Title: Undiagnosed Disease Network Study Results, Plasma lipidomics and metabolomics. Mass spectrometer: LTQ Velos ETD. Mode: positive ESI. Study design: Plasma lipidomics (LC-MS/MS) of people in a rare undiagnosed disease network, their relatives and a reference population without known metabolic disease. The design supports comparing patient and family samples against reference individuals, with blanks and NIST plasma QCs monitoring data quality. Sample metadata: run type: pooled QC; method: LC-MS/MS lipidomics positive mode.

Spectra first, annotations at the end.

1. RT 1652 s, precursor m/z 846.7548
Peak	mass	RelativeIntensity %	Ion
1	93.0698	11	C7H9+
2	95.0854	27	C7H11+
3	97.1012	9	C7H13+
4	107.0855	9	C8H11+
5	109.1013	21	C8H13+
6	121.1013	18	C9H13+
7	123.1171	14	C9H15+
8	135.1171	13	C10H15+
9	149.1327	8	C11H17+
10	163.1484	12	C12H19+
11	239.2375	19	C16H31O+
12	243.2112	12	C18H27+
13	261.2220	14	C18H29O+
14	313.2745	39	C19H37O3+
15	523.4741	10	C33H63O4+
16	547.4738	19	C35H63O4+
17	549.4888	28	C35H65O4+
18	551.5049	87	C35H67O4+
19	573.4887	100	C37H65O4+
20	575.5045	30	C37H67O4+
21	577.5197	19	C37H69O4+
22	601.5204	9	C39H69O4+
2. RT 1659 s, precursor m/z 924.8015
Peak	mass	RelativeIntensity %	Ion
1	91.0540	19	C7H7+
2	93.0698	13	C7H9+
3	95.0854	37	C7H11+
4	97.1012	13	C7H13+
5	105.0698	15	C8H9+
6	107.0856	14	C8H11+
7	109.1012	21	C8H13+
8	117.0698	11	C9H9+
9	119.0856	22	C9H11+
10	121.1012	24	C9H13+
11	131.0858	17	C10H11+
12	133.1012	18	C10H13+
13	135.1171	22	C10H15+
14	145.1013	12	C11H13+
15	203.1799	27	C15H23+
16	265.2531	25	C18H33O+
17	269.2267	14	C20H29+
18	339.2901	44	C21H39O3+
19	577.5195	30	C37H69O4+
20	603.5355	100	C39H71O4+
21	625.5202	54	C41H69O4+
22	651.5355	23	C43H71O4+
3. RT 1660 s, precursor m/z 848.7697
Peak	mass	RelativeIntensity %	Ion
1	95.0853	11	C7H11+
2	97.1010	5	C7H13+
3	109.1013	10	C8H13+
4	111.1173	4
5	121.1015	6	C9H13+
6	123.1171	8	C9H15+
7	135.1166	9	C10H15+
8	149.1326	5	C11H17+
9	151.1499	2
10	211.2057	4
11	237.2215	7	C16H29O+
12	239.2356	5
13	247.2432	5	C18H31+
14	265.2528	15	C18H33O+
15	549.4885	100	C35H65O4+
16	575.5045	45	C37H67O4+
17	577.5197	40	C37H69O4+
18	603.5353	29	C39H71O4+
19	810.3720	2
4. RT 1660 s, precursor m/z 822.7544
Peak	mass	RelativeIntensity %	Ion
1	95.0854	16	C7H11+
2	97.1011	6	C7H13+
3	109.1012	13	C8H13+
4	111.1169	4	C8H15+
5	121.1011	3
6	123.1169	10	C9H15+
7	135.1170	6	C10H15+
8	137.1330	5	C10H17+
9	151.1492	2
10	211.2060	10	C14H27O+
11	239.2384	9	C16H31O+
12	247.2427	4
13	265.2527	12	C18H33O+
14	313.2732	2
15	521.4572	3
16	523.4731	77	C33H63O4+
17	549.4883	100	C35H65O4+
18	551.5045	14	C35H67O4+
19	577.5198	66	C37H69O4+
20	605.5589	2
5. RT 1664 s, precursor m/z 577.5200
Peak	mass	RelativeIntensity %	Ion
1	93.0698	5	C7H9+
2	95.0855	41	C7H11+
3	96.0888	3
4	97.1011	17	C7H13+
5	107.0856	5	C8H11+
6	109.1013	30	C8H13+
7	110.1046	2
8	111.1169	8	C8H15+
9	121.1014	16	C9H13+
10	123.1171	15	C9H15+
11	125.1327	3	C9H17+
12	135.1171	17	C10H15+
13	137.1328	8	C10H17+
14	149.1329	9	C11H17+
15	151.1485	5	C11H19+
16	163.1485	4	C12H19+
17	165.1642	5	C12H21+
18	239.2377	13	C16H31O+
19	247.2426	8	C18H31+
20	265.2533	17	C18H33O+
21	266.2564	3
22	577.5193	100	C37H69O4+ (precursor)
6. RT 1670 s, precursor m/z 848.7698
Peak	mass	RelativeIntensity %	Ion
1	95.0854	13	C7H11+
2	97.1010	4	C7H13+
3	109.1013	11	C8H13+
4	121.1013	4
5	123.1170	7	C9H15+
6	135.1171	4
7	137.1330	4	C10H17+
8	149.1329	2
9	239.2375	13	C16H31O+
10	245.2275	2
11	263.2375	7	C18H31O+
12	265.2531	2
13	313.2747	6	C19H37O3+
14	547.4750	2
15	549.4888	18	C35H65O4+
16	551.5048	58	C35H67O4+
17	575.5043	100	C37H67O4+
18	577.5199	11	C37H69O4+
19	603.5358	5	C39H71O4+
7. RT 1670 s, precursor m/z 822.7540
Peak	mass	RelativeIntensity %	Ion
1	95.0854	18	C7H11+
2	97.1011	7	C7H13+
3	109.1012	14	C8H13+
4	111.1168	4	C8H15+
5	121.1013	7	C9H13+
6	123.1170	9	C9H15+
7	135.1171	6	C10H15+
8	137.1328	5	C10H17+
9	149.1326	3
10	211.2060	8	C14H27O+
11	219.2107	2
12	237.2215	3
13	239.2375	11	C16H31O+
14	247.2420	3
15	265.2527	8	C18H33O+
16	313.2740	8	C19H37O3+
17	521.4571	8	C33H61O4+
18	523.4732	67	C33H63O4+
19	549.4885	100	C35H65O4+
20	551.5048	32	C35H67O4+
21	577.5199	52	C37H69O4+
22	605.5504	5	C39H73O4+
8. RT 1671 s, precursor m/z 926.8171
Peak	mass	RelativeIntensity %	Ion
1	93.0698	18	C7H9+
2	95.0855	57	C7H11+
3	97.1011	20	C7H13+
4	107.0856	19	C8H11+
5	109.1013	39	C8H13+
6	121.1014	40	C9H13+
7	123.1170	24	C9H15+
8	135.1171	32	C10H15+
9	149.1328	22	C11H17+
10	163.1485	17	C12H19+
11	265.2532	31	C18H33O+
12	289.2530	18	C20H33O+
13	599.5054	24	C39H67O4+
14	600.5095	18	C39H68O4+•
15	601.5201	39	C39H69O4+
16	602.5238	32
17	603.5363	44	C39H71O4+
18	604.5399	37
19	627.5359	100	C41H71O4+
20	628.5402	89	C41H72O4+•
21	629.5519	75	C41H73O4+
22	630.5554	56
9. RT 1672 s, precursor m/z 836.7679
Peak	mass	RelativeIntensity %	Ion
1	95.0854	19	C7H11+
2	97.1011	8	C7H13+
3	109.1013	16	C8H13+
4	111.1169	6	C8H15+
5	121.1015	6	C9H13+
6	123.1169	10	C9H15+
7	125.1327	2
8	135.1172	5	C10H15+
9	137.1328	6	C10H17+
10	151.1479	2
11	239.2371	8	C16H31O+
12	247.2424	4
13	265.2529	12	C18H33O+
14	313.2745	3
15	537.4889	100	C34H65O4+
16	549.4883	20	C35H65O4+
17	551.5041	3
18	563.5046	91	C36H67O4+
19	565.5191	10	C36H69O4+
20	577.5200	65	C37H69O4+
21	591.5357	12	C38H71O4+
10. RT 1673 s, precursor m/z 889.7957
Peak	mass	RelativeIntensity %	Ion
1	93.0697	6	C7H9+
2	95.0854	30	C7H11+
3	97.1011	12	C7H13+
4	109.1012	21	C8H13+
5	111.1168	8	C8H15+
6	121.1014	13	C9H13+
7	123.1170	15	C9H15+
8	135.1169	10	C10H15+
9	137.1328	8	C10H17+
10	149.1329	8	C11H17+
11	263.2375	14	C18H31O+
12	264.2409	6
13	265.2532	17	C18H33O+
14	266.2565	8
15	327.2900	6	C20H39O3+
16	589.5208	53	C38H69O4+
17	590.5236	100
18	591.5365	45	C38H71O4+
19	592.5395	90
20	601.5203	43	C39H69O4+
21	602.5234	87
22	604.5402	8
11. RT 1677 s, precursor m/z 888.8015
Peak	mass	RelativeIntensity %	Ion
1	93.0697	4
2	95.0854	21	C7H11+
3	97.1011	8	C7H13+
4	109.1012	12	C8H13+
5	111.1171	4	C8H15+
6	121.1015	13	C9H13+
7	123.1167	7	C9H15+
8	135.1170	10	C10H15+
9	137.1327	5	C10H17+
10	149.1331	8	C11H17+
11	165.1649	4
12	247.2427	6	C18H31+
13	251.2376	5	C17H31O+
14	263.2383	6	C18H31O+
15	265.2531	16	C18H33O+
16	339.2870	3
17	575.5095	5
18	589.5206	100	C38H69O4+
19	591.5356	43	C38H71O4+
20	601.5200	36	C39H69O4+
21	603.5346	35	C39H71O4+
22	615.5381	3
12. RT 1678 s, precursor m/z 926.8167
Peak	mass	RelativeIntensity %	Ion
1	91.0541	27	C7H7+
2	95.0854	73	C7H11+
3	97.1011	31	C7H13+
4	107.0855	26	C8H11+
5	109.1013	50	C8H13+
6	119.0855	28	C9H11+
7	121.1012	53	C9H13+
8	133.1013	30	C10H13+
9	135.1171	47	C10H15+
10	203.1799	32	C15H23+
11	265.2531	39	C18H33O+
12	313.2748	28	C19H37O3+
13	315.2688	78	C22H35O+
14	316.2723	31
15	339.2896	31	C21H39O3+
16	577.5195	94	C37H69O4+
17	578.5235	100
18	604.5388	42
19	627.5357	71	C41H71O4+
20	628.5398	96
21	653.5505	50	C43H73O4+
22	654.5552	87
13. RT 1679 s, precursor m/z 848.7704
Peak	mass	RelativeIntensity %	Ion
1	95.0854	22	C7H11+
2	97.1011	9	C7H13+
3	109.1013	18	C8H13+
4	121.1014	11	C9H13+
5	123.1170	12	C9H15+
6	135.1171	10	C10H15+
7	137.1327	7	C10H17+
8	149.1327	6	C11H17+
9	219.2111	4	C16H27+
10	237.2217	5	C16H29O+
11	239.2376	15	C16H31O+
12	245.2270	6	C18H29+
13	263.2372	7	C18H31O+
14	265.2530	8	C18H33O+
15	313.2745	27	C19H37O3+
16	339.2897	6	C21H39O3+
17	547.4744	6	C35H63O4+
18	549.4888	47	C35H65O4+
19	551.5048	77	C35H67O4+
20	575.5045	100	C37H67O4+
21	577.5197	47	C37H69O4+
22	603.5359	7	C39H71O4+
14. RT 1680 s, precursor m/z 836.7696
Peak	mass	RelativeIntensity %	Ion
1	95.0855	17	C7H11+
2	97.1012	7	C7H13+
3	109.1014	14	C8H13+
4	111.1169	5	C8H15+
5	121.1014	6	C9H13+
6	123.1170	10	C9H15+
7	135.1171	6	C10H15+
8	137.1329	5	C10H17+
9	149.1332	3
10	225.2221	8	C15H29O+
11	239.2377	11	C16H31O+
12	247.2422	4
13	265.2533	11	C18H33O+
14	313.2751	5	C19H37O3+
15	535.4739	3
16	537.4895	81	C34H65O4+
17	549.4890	16	C35H65O4+
18	551.5057	17	C35H67O4+
19	563.5049	100	C36H67O4+
20	565.5198	11	C36H69O4+
21	577.5203	63	C37H69O4+
22	591.5367	10	C38H71O4+
15. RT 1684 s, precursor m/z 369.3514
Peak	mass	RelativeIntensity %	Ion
1	95.0854	4	C7H11+
2	109.1013	6	C8H13+
3	121.1014	3	C9H13+
4	123.1171	3	C9H15+
5	135.1171	10	C10H15+
6	147.1172	13	C11H15+
7	149.1327	6	C11H17+
8	161.1328	14	C12H17+
9	163.1485	3	C12H19+
10	175.1484	7	C13H19+
11	189.1641	4	C14H21+
12	203.1799	4	C15H23+
13	215.1800	5	C16H23+
14	229.1954	3	C17H25+
15	233.2268	4	C17H29+
16	243.2112	6	C18H27+
17	247.2426	3	C18H31+
18	257.2269	5	C19H29+
19	259.2426	5	C19H31+
20	273.2584	3	C20H33+ (C7H12 lost)
21	287.2740	4	C21H35+ (C6H10 lost)
22	369.3524	100	C27H45+ (precursor)
16. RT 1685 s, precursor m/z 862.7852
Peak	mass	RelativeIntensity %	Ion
1	95.0854	31	C7H11+
2	97.1011	12	C7H13+
3	109.1012	22	C8H13+
4	111.1167	7	C8H15+
5	121.1013	14	C9H13+
6	123.1170	14	C9H15+
7	135.1170	14	C10H15+
8	137.1328	8	C10H17+
9	239.2375	12	C16H31O+
10	247.2427	7	C18H31+
11	263.2376	9	C18H31O+
12	265.2529	17	C18H33O+
13	313.2746	7	C19H37O3+
14	339.2901	7	C21H39O3+
15	561.4897	13	C36H65O4+
16	563.5047	100	C36H67O4+
17	565.5195	70	C36H69O4+
18	575.5042	59	C37H67O4+
19	577.5198	45	C37H69O4+
20	589.5204	90	C38H69O4+
21	591.5357	16	C38H71O4+
22	603.5357	37	C39H71O4+
17. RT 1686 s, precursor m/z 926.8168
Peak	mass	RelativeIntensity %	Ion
1	91.0542	17	C7H7+
2	95.0855	25	C7H11+
3	105.0700	15	C8H9+
4	107.0858	14	C8H11+
5	109.1007	12	C8H13+
6	119.0858	14	C9H11+
7	121.1011	17	C9H13+
8	131.0855	11	C10H11+
9	133.1012	15	C10H13+
10	135.1170	13	C10H15+
11	145.1014	11	C11H13+
12	147.1172	10	C11H15+
13	149.1338	9
14	203.1794	29	C15H23+
15	265.2534	12	C18H33O+
16	269.2266	10	C20H29+
17	287.2381	17	C20H31O+
18	339.2899	31	C21H39O3+
19	341.3057	32	C21H41O3+
20	605.5514	100	C39H73O4+
21	625.5179	22	C41H69O4+
22	627.5384	26	C41H71O4+
18. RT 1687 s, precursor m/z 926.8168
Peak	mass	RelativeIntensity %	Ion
1	269.2509	4
2	287.2727	9	C21H35+
3	339.3583	2
4	341.3474	2
5	603.7128	11
6	605.6041	100	C44H77+
7	606.3429	3
8	625.6028	23
9	627.5885	23
10	653.6152	4
11	891.9052	3
12	909.8845	60
19. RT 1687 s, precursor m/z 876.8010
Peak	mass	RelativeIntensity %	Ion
1	95.0852	10	C7H11+
2	97.1015	6	C7H13+
3	109.1013	10	C8H13+
4	135.1169	7	C10H15+
5	138.0539	3
6	143.0643	3
7	210.8328	3
8	221.9992	2
9	239.2405	6
10	247.2443	3
11	265.2526	21	C18H33O+
12	276.0970	3
13	339.2895	5	C21H39O3+
14	414.3340	2
15	521.3707	3
16	526.8331	3
17	577.5204	100	C37H69O4+
18	603.5355	56	C39H71O4+
19	712.8812	2
20. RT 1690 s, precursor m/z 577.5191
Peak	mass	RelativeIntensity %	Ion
1	93.0699	9	C7H9+
2	95.0855	70	C7H11+
3	96.0888	4
4	97.1011	30	C7H13+
5	107.0857	9	C8H11+
6	109.1013	50	C8H13+
7	111.1169	14	C8H15+
8	121.1015	29	C9H13+
9	123.1171	25	C9H15+
10	125.1327	4	C9H17+
11	135.1172	30	C10H15+
12	137.1329	11	C10H17+
13	149.1329	15	C11H17+
14	151.1485	8	C11H19+
15	163.1486	6	C12H19+
16	165.1642	7	C12H21+
17	221.2270	4	C16H29+
18	239.2377	18	C16H31O+
19	247.2427	13	C18H31+
20	265.2533	26	C18H33O+
21	266.2569	5
22	577.5206	100	C37H69O4+ (precursor)
21. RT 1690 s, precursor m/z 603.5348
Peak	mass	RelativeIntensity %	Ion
1	93.0699	9	C7H9+
2	95.0855	46	C7H11+
3	97.1011	26	C7H13+
4	107.0857	11	C8H11+
5	109.1013	33	C8H13+
6	111.1170	14	C8H15+
7	121.1015	37	C9H13+
8	123.1171	14	C9H15+
9	135.1172	40	C10H15+
10	136.1205	4
11	137.1329	7	C10H17+
12	139.1122	4	C9H15O+
13	149.1329	21	C11H17+
14	153.1278	5	C10H17O+
15	163.1486	8	C12H19+
16	165.1642	7	C12H21+
17	177.1642	4	C13H21+
18	247.2427	22	C18H31+
19	248.2461	3
20	265.2533	45	C18H33O+
21	266.2569	8
22	603.5364	100	C39H71O4+ (precursor)
22. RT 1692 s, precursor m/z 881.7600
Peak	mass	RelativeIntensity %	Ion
1	95.0855	1	C7H11+
2	109.1011	1	C8H13+
3	121.1012	1	C9H13+
4	265.2535	2	C18H33O+
5	577.5201	17
6	578.5240	1
7	599.5021	16
8	600.5086	1
9	603.5356	8
10	625.5175	11	C39H70NaO4+
11	881.7577	100	C55H102NaO6+ (precursor)
23. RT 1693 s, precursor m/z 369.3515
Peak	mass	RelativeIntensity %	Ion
1	95.0855	4	C7H11+
2	109.1013	6	C8H13+
3	123.1170	4	C9H15+
4	133.1014	2	C10H13+
5	135.1171	10	C10H15+
6	147.1172	13	C11H15+
7	149.1328	6	C11H17+
8	161.1328	13	C12H17+
9	163.1484	3	C12H19+
10	175.1485	6	C13H19+
11	189.1642	4	C14H21+
12	201.1642	3	C15H21+
13	203.1798	4	C15H23+
14	215.1799	5	C16H23+
15	229.1954	3	C17H25+
16	233.2268	4	C17H29+
17	243.2111	6	C18H27+
18	257.2268	5	C19H29+
19	259.2426	5	C19H31+
20	273.2581	3	C20H33+ (C7H12 lost)
21	287.2740	4	C21H35+ (C6H10 lost)
22	369.3524	100	C27H45+ (precursor)
24. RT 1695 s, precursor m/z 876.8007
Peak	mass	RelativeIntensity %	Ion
1	95.0853	8	C7H11+
2	109.1015	5	C8H13+
3	121.1018	5	C9H13+
4	123.1172	2
5	135.1173	6	C10H15+
6	149.1322	3
7	239.2363	4
8	247.2402	5
9	265.2533	13	C18H33O+
10	339.2851	4
11	577.5204	100	C37H69O4+
12	603.5353	45	C39H71O4+
25. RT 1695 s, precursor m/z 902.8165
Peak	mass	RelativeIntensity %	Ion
1	95.0854	9	C7H11+
2	97.1012	5	C7H13+
3	109.1012	6	C8H13+
4	111.1166	4
5	121.1014	7	C9H13+
6	123.1171	4
7	135.1170	6	C10H15+
8	137.1326	3
9	149.1330	4
10	247.2424	5	C18H31+
11	263.2379	2
12	265.2529	13	C18H33O+
13	339.2889	4
14	601.5211	15	C39H69O4+
15	603.5355	100	C39H71O4+
16	605.5513	14	C39H73O4+

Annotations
1 (846.7548): Level 3: TG 50:3 | C53H96O6 | [M+NH4]+.
2 (924.8015): Lipid: TG 56:6 (C59H102O6, [M+NH4]+). Sum composition; the individual chains are not resolved.
3 (848.7697): [M+NH4]+ of TG 50:2, C53H98O6 (rule-based lipid annotation). Sum composition; the individual chains are not resolved.
4 (822.7544): triacylglycerol; TG 48:1; C51H96O6; [M+NH4]+. Sum composition; the individual chains are not resolved.
5 (577.5200): Ion formula C37H69O4+; adduct and structure open. Likely class: Glycerolipids.
6 (848.7698): Level 3: TG 50:2 | C53H98O6 | [M+NH4]+. Sum composition; the individual chains are not resolved.
7 (822.7540): Level 3: TG 48:1 | C51H96O6 | [M+NH4]+.
8 (926.8171): Level 3: TG 56:5 | C59H104O6 | [M+NH4]+.
9 (836.7679): Lipid: TG 49:1 (C52H98O6, [M+NH4]+). Only the total of carbons and double bonds is known.
10 (889.7957): Ion formula C55H105N2O6+; adduct and structure open. This ion alone may not settle the call.
11 (888.8015): [M+NH4]+ of TG 53:3, C56H102O6 (rule-based lipid annotation).
12 (926.8167): triacylglycerol; TG 56:5; C59H104O6; [M+NH4]+.
13 (848.7704): triacylglycerol; TG 50:2; C53H98O6; [M+NH4]+.
14 (836.7696): Level 3: TG 49:1 | C52H98O6 | [M+NH4]+.
15 (369.3514): Ion formula C27H45+; adduct and structure open. Likely class: Steroids and steroid derivatives.
16 (862.7852): Level 3: TG 51:2 | C54H100O6 | [M+NH4]+.
17 (926.8168): triacylglycerol; TG 56:5; C59H104O6; [M+NH4]+. Only the total of carbons and double bonds is known.
18 (926.8168): Ion formula C59H108NO6+; adduct and structure open. Likely class: Glycerolipids.
19 (876.8010): [M+NH4]+ of TG 52:2, C55H102O6 (rule-based lipid annotation).
20 (577.5191): Ion formula C37H69O4+; adduct and structure open. Likely class: Glycerolipids.
21 (603.5348): Ion formula C39H71O4+; adduct and structure open. Likely class: Glycerolipids.
22 (881.7600): Likely formula C55H102O6 ([M+Na]+, ion C55H102NaO6+). Likely class: Glycerolipids.
23 (369.3515): Ion formula C27H45+; adduct and structure open. Likely class: Steroids and steroid derivatives.
24 (876.8007): [M+NH4]+ of TG 52:2, C55H102O6 (rule-based lipid annotation).
25 (902.8165): [M+NH4]+ of TG 54:3, C57H104O6 (rule-based lipid annotation).
